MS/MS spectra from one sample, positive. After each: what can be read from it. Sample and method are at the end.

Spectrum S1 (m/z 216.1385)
216.1387 (I=1.00) precursor
201.1148 (I=0.97) C13H15NO+•
171.0803 (I=0.43) C12H11O+
157.0649 (I=0.31) C11H9O+
153.0696 (I=0.09) C12H9+
141.0482 (I=0.06)
114.1179 (I=0.05)
111.0439 (I=0.05)
95.0852 (I=0.07) C7H11+
52.0355 (I=0.04)
ID: Ion formula probably C14H18NO+. Estimated probability 0.81. It comes off at 3.1 min.

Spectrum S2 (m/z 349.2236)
349.2236 (I=1.00) precursor
332.1960 (I=0.07) C18H26N3O3+
265.1655 (I=0.05) C13H21N4O2+
248.1396 (I=0.06) C13H18N3O2+
220.1447 (I=0.06) C12H18N3O+
206.1177 (I=0.06) C12H16NO2+
202.1339 (I=0.07) C12H16N3+
189.0910 (I=0.06) C12H13O2+
187.1230 (I=0.07) C12H15N2+
160.1121 (I=0.10) C11H14N+
143.0856 (I=0.06) C11H11+
117.0699 (I=0.04) C9H9+
72.0559 (I=0.17)
60.0560 (I=0.05)
ID: C18H29N4O3+ fits the precursor and fragments; [M+H]+ of C18H28N4O3. Structure not assigned. It comes off at 3.2 min.

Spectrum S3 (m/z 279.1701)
279.1738 (I=0.04)
218.1905 (I=0.09)
166.0862 (I=0.13) C9H12NO2+
164.1072 (I=0.02)
149.0241 (I=0.16) C8H5O3+
148.1120 (I=0.04)
130.0862 (I=0.05) C6H12NO2+
120.0809 (I=0.28) C8H10N+
87.0997 (I=0.03)
86.0965 (I=1.00) C5H12N+
84.9599 (I=0.03)
84.0809 (I=0.21) C5H10N+
70.0653 (I=0.03) C4H8N+
57.0703 (I=0.03)
ID: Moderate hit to H-Leu-Phe-OH, CC(C)CC(N)C(=O)NC(Cc1ccccc1)C(=O)O; C15H22N2O3 as [M+H]+. The formula is firmer than the structure. (Organic acids and derivatives > Carboxylic acids and derivatives). It comes off at 3.2 min.

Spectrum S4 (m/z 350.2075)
333.2064 (I=0.05)
305.2057 (I=0.04)
304.2010 (I=0.52) C17H26N3O2+
288.1939 (I=0.08)
276.2076 (I=0.05) C16H26N3O+
221.1290 (I=0.10) C12H17N2O2+
193.1338 (I=0.09) C11H17N2O+
167.0340 (I=0.05) C8H7O4+
148.1128 (I=0.05) C10H14N+
137.0715 (I=0.04) C7H9N2O+
120.0809 (I=0.05) C8H10N+
86.0965 (I=0.21) C5H12N+
84.0809 (I=1.00) C5H10N+
70.0654 (I=0.04) C4H8N+
ID: Ion formula probably C18H28N3O4+. Estimated probability 0.77. It comes off at 3.2 min.

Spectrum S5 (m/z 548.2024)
548.1990 (I=0.06) precursor
545.0620 (I=0.06)
385.1407 (I=0.33) C20H21N2O6+
357.1441 (I=0.41) C19H21N2O5+
315.1333 (I=0.18) C17H19N2O4+
311.1397 (I=0.10) C18H19N2O3+
269.1273 (I=0.34) C16H17N2O2+
136.0757 (I=1.00) C8H10NO+
116.0708 (I=0.07) C5H10NO2+
107.0494 (I=0.09) C7H7O+
89.0598 (I=0.23)
86.0966 (I=0.18) C5H12N+
84.0812 (I=0.06) C5H10N+
70.0655 (I=0.08) C4H8N+
ID: C29H30N3O8+; most likely C29H29N3O8 as [M+H]+. No structure assigned. Class: Carboxylic acids and derivatives. Estimated probability 0.92. It comes off at 3.3 min.
Chance of each structure for C29H29N3O8 [M+H]+: CC(=O)NC1Cc2cccc(c2)Oc2cc(ccc2O)CC(C(=O)O)NC(=O)C(Cc2ccc(O)cc2)NC1=O: 36% | CC(=O)NC1Cc2ccc(cc2)Oc2cc(ccc2O)CC(C(=O)O)N=C(O)C(Cc2ccc(O)cc2)N=C1O: 20% | none of these: 44%

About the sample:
Organism: Mus musculus
Acquired on: Q Exactive
Preparation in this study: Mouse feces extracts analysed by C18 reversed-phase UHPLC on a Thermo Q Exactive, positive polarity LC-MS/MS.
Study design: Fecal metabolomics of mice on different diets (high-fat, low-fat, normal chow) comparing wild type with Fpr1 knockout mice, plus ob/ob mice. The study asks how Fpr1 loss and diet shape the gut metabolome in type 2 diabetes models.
Medium: normal chow diet
Genotype: Fpr1 knockout
Material: feces
Dataset: SEED - Fpr1
Tags: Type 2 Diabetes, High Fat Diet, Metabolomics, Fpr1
